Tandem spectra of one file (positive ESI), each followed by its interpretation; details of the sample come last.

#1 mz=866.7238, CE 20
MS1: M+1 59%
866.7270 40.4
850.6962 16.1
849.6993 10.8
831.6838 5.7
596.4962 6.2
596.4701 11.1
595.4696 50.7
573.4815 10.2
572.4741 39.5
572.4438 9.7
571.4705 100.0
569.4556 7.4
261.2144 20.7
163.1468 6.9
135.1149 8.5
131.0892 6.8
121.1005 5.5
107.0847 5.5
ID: Level 3: TG 52:7 | C55H92O6 | [M+NH4]+. RT = 7.3 min.
Peak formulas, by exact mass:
866.7270 = precursor
850.6962 = C54H92NO6+ (CH4 lost)
849.6993 = C55H93O6+ (NH3 lost)
831.6838 = C55H91O5+ (H2O + NH3 lost)
595.4696 = C39H63O4+
573.4815 = C37H65O4+
571.4705 = C37H63O4+
569.4556 = C37H61O4+
163.1468 = C12H19+
107.0847 = C8H11+

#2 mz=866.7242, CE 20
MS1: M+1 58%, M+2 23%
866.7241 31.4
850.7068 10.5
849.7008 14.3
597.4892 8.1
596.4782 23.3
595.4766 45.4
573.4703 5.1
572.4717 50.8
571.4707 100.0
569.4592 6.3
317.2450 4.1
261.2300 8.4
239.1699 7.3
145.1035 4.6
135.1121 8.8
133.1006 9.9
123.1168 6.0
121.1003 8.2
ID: Composition C55H96NO6+; not identified further. Likely class: Glycerolipids. Confidence 0.98. RT = 7.4 min.
Peak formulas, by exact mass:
866.7241 = precursor
849.7008 = C55H93O6+ (NH3 lost)
597.4892 = C39H65O4+
595.4766 = C39H63O4+
572.4717 = C36H62NO4+
571.4707 = C37H63O4+
569.4592 = C37H61O4+
317.2450 = C21H33O2+
133.1006 = C10H13+
123.1168 = C9H15+

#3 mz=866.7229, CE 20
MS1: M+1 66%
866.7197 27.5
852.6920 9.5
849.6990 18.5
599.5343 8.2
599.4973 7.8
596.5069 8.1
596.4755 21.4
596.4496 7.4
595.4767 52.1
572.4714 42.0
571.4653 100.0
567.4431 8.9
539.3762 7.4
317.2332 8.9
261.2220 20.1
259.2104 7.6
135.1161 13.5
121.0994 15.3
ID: Composition C55H96NO6+; not identified further. Confidence 0.98. RT = 7.4 min.
Peak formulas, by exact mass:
866.7197 = precursor
849.6990 = C55H93O6+ (NH3 lost)
599.5343 = C40H71O3+
599.4973 = C39H67O4+
596.5069 = C39H66NO3+
595.4767 = C39H63O4+
567.4431 = C37H59O4+
539.3762 = C34H51O5+
317.2332 = C17H33O5+
261.2220 = C18H29O+
135.1161 = C10H15+

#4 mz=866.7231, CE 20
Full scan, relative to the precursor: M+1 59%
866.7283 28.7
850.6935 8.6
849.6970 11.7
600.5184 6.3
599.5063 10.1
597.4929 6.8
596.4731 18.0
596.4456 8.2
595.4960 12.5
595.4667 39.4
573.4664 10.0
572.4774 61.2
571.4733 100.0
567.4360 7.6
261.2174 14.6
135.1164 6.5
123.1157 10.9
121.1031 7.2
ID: triacylglycerol; TG 52:7; C55H92O6; [M+NH4]+. RT = 7.4 min.
Peak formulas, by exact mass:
866.7283 = precursor
850.6935 = C54H92NO6+ (CH4 lost)
849.6970 = C55H93O6+ (NH3 lost)
600.5184 = C35H70NO6+
599.5063 = C39H67O4+
597.4929 = C39H65O4+
596.4731 = C38H62NO4+
595.4960 = C36H67O6+
595.4667 = C39H63O4+
571.4733 = C37H63O4+
567.4360 = C37H59O4+
135.1164 = C10H15+
123.1157 = C9H15+

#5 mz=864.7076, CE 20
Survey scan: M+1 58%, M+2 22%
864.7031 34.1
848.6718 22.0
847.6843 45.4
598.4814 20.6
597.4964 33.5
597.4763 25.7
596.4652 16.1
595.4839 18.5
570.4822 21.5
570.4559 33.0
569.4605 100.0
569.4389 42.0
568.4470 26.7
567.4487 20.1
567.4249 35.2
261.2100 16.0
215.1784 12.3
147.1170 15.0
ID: Composition C55H94NO6+; not identified further. Confidence 0.93. RT = 7.1 min.
Peak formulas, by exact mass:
864.7031 = precursor
848.6718 = C54H90NO6+ (CH4 lost)
847.6843 = C55H91O6+ (NH3 lost)
598.4814 = C38H64NO4+
596.4652 = C38H62NO4+
570.4822 = C37H64NO3+
570.4559 = C36H60NO4+
569.4605 = C37H61O4+
215.1784 = C16H23+
147.1170 = C11H15+

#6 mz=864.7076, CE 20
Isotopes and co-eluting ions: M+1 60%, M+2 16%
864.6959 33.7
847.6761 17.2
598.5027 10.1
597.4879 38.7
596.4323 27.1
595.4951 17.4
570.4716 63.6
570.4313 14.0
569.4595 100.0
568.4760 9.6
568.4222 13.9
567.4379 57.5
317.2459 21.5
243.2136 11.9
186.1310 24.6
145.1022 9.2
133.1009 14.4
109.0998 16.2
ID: Composition C55H94NO6+; not identified further. Confidence 0.96. RT = 7.1 min.
Peak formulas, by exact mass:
847.6761 = C55H91O6+ (NH3 lost)
598.5027 = C35H68NO6+
597.4879 = C39H65O4+
596.4323 = C37H58NO5+
595.4951 = C36H67O6+
570.4716 = C33H64NO6+
569.4595 = C37H61O4+
568.4760 = C37H62NO3+
567.4379 = C37H59O4+
317.2459 = C21H33O2+
145.1022 = C11H13+
133.1009 = C10H13+
109.0998 = C8H13+

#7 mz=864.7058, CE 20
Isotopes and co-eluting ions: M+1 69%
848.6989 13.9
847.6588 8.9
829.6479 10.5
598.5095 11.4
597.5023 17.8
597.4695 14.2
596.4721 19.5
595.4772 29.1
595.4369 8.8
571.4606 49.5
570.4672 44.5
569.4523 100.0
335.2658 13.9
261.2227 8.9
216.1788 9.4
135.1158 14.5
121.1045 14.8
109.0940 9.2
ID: Composition C55H94NO6+; not identified further. Confidence 0.94. RT = 7.1 min.
Peak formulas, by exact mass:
597.5023 = C36H69O6+
596.4721 = C38H62NO4+
595.4772 = C39H63O4+
595.4369 = C38H59O5+
570.4672 = C33H64NO6+
569.4523 = C37H61O4+
261.2227 = C18H29O+
135.1158 = C10H15+

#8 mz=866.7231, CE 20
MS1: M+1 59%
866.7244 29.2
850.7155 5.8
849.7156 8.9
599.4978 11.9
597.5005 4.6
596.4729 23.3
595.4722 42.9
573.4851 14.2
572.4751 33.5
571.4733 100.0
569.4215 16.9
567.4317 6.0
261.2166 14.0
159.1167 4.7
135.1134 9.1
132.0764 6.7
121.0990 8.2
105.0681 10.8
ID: Composition C55H96NO6+; not identified further. Confidence 0.98. RT = 7.4 min.
Peak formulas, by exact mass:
866.7244 = precursor
599.4978 = C39H67O4+
596.4729 = C38H62NO4+
595.4722 = C39H63O4+
573.4851 = C37H65O4+
571.4733 = C37H63O4+
569.4215 = C36H57O5+
159.1167 = C12H15+
105.0681 = C8H9+

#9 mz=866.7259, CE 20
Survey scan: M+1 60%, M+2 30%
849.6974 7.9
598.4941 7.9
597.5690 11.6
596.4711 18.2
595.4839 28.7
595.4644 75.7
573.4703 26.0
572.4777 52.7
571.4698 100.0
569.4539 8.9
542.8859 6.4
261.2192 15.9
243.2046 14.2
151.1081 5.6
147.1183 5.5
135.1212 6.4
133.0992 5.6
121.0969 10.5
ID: Composition C55H96NO6+; not identified further. Likely class: Glycerolipids. Confidence 0.98. RT = 7.3 min.
Peak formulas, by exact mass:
849.6974 = C55H93O6+ (NH3 lost)
596.4711 = C38H62NO4+
571.4698 = C37H63O4+
569.4539 = C37H61O4+
261.2192 = C18H29O+
147.1183 = C11H15+

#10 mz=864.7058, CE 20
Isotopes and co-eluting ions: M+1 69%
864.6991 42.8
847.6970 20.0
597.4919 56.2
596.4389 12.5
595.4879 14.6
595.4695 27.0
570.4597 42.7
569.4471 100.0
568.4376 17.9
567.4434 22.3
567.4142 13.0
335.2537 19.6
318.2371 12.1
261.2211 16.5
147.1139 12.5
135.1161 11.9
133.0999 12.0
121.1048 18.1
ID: Composition C55H94NO6+; not identified further. Likely class: Glycerolipids. Confidence 0.95. RT = 7.1 min.
Peak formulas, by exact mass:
864.6991 = precursor
597.4919 = C39H65O4+
595.4879 = C36H67O6+
595.4695 = C39H63O4+
568.4376 = C36H58NO4+
567.4434 = C37H59O4+
261.2211 = C18H29O+
135.1161 = C10H15+
133.0999 = C10H13+

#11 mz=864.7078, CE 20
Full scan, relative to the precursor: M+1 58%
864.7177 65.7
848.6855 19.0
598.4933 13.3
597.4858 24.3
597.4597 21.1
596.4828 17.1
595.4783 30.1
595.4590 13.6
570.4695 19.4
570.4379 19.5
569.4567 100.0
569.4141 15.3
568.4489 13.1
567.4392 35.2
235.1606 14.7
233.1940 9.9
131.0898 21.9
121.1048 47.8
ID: Composition C55H94NO6+; not identified further. Likely class: Glycerolipids. Confidence 0.98. RT = 7.1 min.
Peak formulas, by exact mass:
864.7177 = precursor
597.4858 = C39H65O4+
596.4828 = C35H66NO6+
570.4695 = C33H64NO6+
569.4567 = C37H61O4+
569.4141 = C36H57O5+
567.4392 = C37H59O4+

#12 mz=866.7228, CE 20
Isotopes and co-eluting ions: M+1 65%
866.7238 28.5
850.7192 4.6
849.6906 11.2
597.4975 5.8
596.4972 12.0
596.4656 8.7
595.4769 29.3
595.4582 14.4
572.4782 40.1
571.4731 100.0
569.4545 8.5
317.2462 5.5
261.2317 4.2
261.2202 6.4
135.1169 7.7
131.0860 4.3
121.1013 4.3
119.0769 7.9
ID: Level 3: TG 52:7 | C55H92O6 | [M+NH4]+. RT = 7.3 min.
Peak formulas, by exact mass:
866.7238 = precursor
849.6906 = C55H93O6+ (NH3 lost)
596.4972 = C39H66NO3+
596.4656 = C38H62NO4+
595.4769 = C39H63O4+
571.4731 = C37H63O4+
569.4545 = C37H61O4+
317.2462 = C21H33O2+
261.2202 = C18H29O+
135.1169 = C10H15+
131.0860 = C10H11+

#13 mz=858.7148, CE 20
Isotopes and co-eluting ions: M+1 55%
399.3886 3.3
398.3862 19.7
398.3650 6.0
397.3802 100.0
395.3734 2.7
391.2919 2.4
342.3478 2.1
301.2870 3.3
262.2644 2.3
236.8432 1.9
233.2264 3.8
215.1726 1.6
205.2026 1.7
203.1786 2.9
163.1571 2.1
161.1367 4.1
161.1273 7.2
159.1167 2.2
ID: Likely formula C53H92O7 ([M+NH4]+, ion C53H96NO7+). Confidence 0.95. RT = 6.3 min.
Candidates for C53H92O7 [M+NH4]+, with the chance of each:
Sitoindoside II, CCCCCCCCC=CCCCCCCCC(=O)OCC1OC(OC2CCC3(C)C(=CCC4C3CCC3(C)C(C(C)CCC(CC)C(C)C)CCC43)C2)C(O)C(O)C1O, p=0.30
CCCCCCCCCC=CCCCCCCCC(=O)OCC1OC(OC2CCC3(C)C(=CCC4C3CCC3(C)C(C(C)CCC(C)C(C)C)CCC43)C2)C(O)C(O)C1O, p=0.06
C=C(C)C(CC)CCC(C)C1CCC2C3CC=C4CC(OC5OC(COC(=O)CCCCCCCCCCCCCCCCC)C(O)C(O)C5O)CCC4(C)C3CCC12C, p=0.05
CCCCCCCCCCCCCCCCCCC(=O)OCC1OC(OC2CCC3(C)C(=CCC4C3CCC3(C)C(C(C)C=CC(C)C(C)C)CCC43)C2)C(O)C(O)C1O, p=0.05
not listed, p=0.54
Peak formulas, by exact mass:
398.3650 = C24H48NO3+
397.3802 = C29H49+

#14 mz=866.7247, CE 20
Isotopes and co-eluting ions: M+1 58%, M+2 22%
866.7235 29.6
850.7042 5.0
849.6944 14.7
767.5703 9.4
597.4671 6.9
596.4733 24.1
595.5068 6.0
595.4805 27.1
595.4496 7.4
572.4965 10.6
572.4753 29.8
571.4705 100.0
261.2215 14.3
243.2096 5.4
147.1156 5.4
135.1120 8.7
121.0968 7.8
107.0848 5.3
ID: Composition C55H96NO6+; not identified further. Confidence 0.98. RT = 7.3 min.
Peak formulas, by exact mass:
866.7235 = precursor
849.6944 = C55H93O6+ (NH3 lost)
596.4733 = C38H62NO4+
595.5068 = C40H67O3+
571.4705 = C37H63O4+
261.2215 = C18H29O+
243.2096 = C18H27+
147.1156 = C11H15+
107.0848 = C8H11+

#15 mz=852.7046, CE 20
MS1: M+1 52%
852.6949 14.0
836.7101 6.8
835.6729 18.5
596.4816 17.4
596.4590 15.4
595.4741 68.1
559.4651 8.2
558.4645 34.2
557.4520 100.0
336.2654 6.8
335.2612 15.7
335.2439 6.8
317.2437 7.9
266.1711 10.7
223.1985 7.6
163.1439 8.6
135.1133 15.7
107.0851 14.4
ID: triacylglycerol; TG 51:7; C54H90O6; [M+NH4]+. Sum composition; the individual chains are not resolved. RT = 7.2 min.
Peak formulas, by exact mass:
835.6729 = C54H91O6+ (NH3 lost)
595.4741 = C39H63O4+
557.4520 = C36H61O4+
335.2439 = C17H35O6+
107.0851 = C8H11+

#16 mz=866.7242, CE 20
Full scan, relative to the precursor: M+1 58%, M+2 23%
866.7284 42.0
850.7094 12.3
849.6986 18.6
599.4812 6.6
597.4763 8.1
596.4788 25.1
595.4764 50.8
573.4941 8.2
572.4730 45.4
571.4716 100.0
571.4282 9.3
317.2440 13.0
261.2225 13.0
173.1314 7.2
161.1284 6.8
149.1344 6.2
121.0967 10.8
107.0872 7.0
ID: Composition C55H96NO6+; not identified further. Confidence 0.98. RT = 7.4 min.
Peak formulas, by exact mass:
866.7284 = precursor
849.6986 = C55H93O6+ (NH3 lost)
595.4764 = C39H63O4+
571.4716 = C37H63O4+
317.2440 = C21H33O2+
261.2225 = C18H29O+
173.1314 = C13H17+
107.0872 = C8H11+

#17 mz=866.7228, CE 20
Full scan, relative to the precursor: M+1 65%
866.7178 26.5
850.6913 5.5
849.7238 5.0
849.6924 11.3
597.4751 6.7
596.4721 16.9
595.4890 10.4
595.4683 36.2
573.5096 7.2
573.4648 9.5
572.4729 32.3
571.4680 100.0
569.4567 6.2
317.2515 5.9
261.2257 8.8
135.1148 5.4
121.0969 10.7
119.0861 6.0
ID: Composition C55H96NO6+; not identified further. Confidence 0.98. RT = 7.3 min.
Peak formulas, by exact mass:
866.7178 = precursor
850.6913 = C54H92NO6+ (CH4 lost)
849.6924 = C55H93O6+ (NH3 lost)
595.4890 = C36H67O6+
595.4683 = C39H63O4+
573.5096 = C34H69O6+
571.4680 = C37H63O4+
569.4567 = C37H61O4+
119.0861 = C9H11+

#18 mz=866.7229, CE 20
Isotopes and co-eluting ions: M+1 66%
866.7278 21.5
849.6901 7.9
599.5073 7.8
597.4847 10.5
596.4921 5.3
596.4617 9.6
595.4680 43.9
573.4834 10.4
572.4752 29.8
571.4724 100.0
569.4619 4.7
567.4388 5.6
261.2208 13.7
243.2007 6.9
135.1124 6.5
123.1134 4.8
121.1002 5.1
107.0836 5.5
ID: [M+NH4]+ of TG 52:7, C55H92O6 (rule-based lipid annotation). RT = 7.4 min.
Peak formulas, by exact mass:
866.7278 = precursor
849.6901 = C55H93O6+ (NH3 lost)
599.5073 = C39H67O4+
597.4847 = C39H65O4+
596.4921 = C35H66NO6+
596.4617 = C38H62NO4+
595.4680 = C39H63O4+
573.4834 = C37H65O4+
571.4724 = C37H63O4+
569.4619 = C37H61O4+
567.4388 = C37H59O4+
261.2208 = C18H29O+

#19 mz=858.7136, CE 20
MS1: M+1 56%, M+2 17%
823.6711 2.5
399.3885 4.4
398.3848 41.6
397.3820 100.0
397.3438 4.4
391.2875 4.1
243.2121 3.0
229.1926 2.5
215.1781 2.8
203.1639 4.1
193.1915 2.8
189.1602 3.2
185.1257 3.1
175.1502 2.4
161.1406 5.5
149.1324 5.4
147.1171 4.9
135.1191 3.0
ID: [M+NH4]+ of C53H92O7: Sitoindoside II, CCCCCCCCC=CCCCCCCCC(=O)OCC1OC(OC2CCC3(C)C(=CCC4C3CCC3(C)C(C(C)CCC(CC)C(C)C)CCC43)C2)C(O)C(O)C1O, or an isomer much like it. Confidence 0.95. RT = 6.3 min.
Candidates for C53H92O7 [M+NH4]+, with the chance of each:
Sitoindoside II, CCCCCCCCC=CCCCCCCCC(=O)OCC1OC(OC2CCC3(C)C(=CCC4C3CCC3(C)C(C(C)CCC(CC)C(C)C)CCC43)C2)C(O)C(O)C1O, p=0.40
not listed, p=0.60
Peak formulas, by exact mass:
397.3820 = C29H49+
397.3438 = C28H45O+
203.1639 = C11H23O3+
149.1324 = C11H17+
147.1171 = C11H15+

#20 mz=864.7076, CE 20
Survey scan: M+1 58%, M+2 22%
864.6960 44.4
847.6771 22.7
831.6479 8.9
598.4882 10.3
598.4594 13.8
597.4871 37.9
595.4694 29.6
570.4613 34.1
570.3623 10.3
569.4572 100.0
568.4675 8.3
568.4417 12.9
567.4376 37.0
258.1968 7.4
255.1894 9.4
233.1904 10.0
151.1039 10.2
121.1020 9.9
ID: triacylglycerol; TG 52:8; C55H90O6; [M+NH4]+. Only the total of carbons and double bonds is known. RT = 7.1 min.
Peak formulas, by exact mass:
847.6771 = C55H91O6+ (NH3 lost)
597.4871 = C39H65O4+
595.4694 = C39H63O4+
569.4572 = C37H61O4+
568.4675 = C37H62NO3+
567.4376 = C37H59O4+
233.1904 = C16H25O+

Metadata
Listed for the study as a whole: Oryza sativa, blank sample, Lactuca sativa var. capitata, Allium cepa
MS platform: Waters Xevo G2 Q-Tof
Run details: tissue: leaf, stem; organism: Eutrema japonicum
Study: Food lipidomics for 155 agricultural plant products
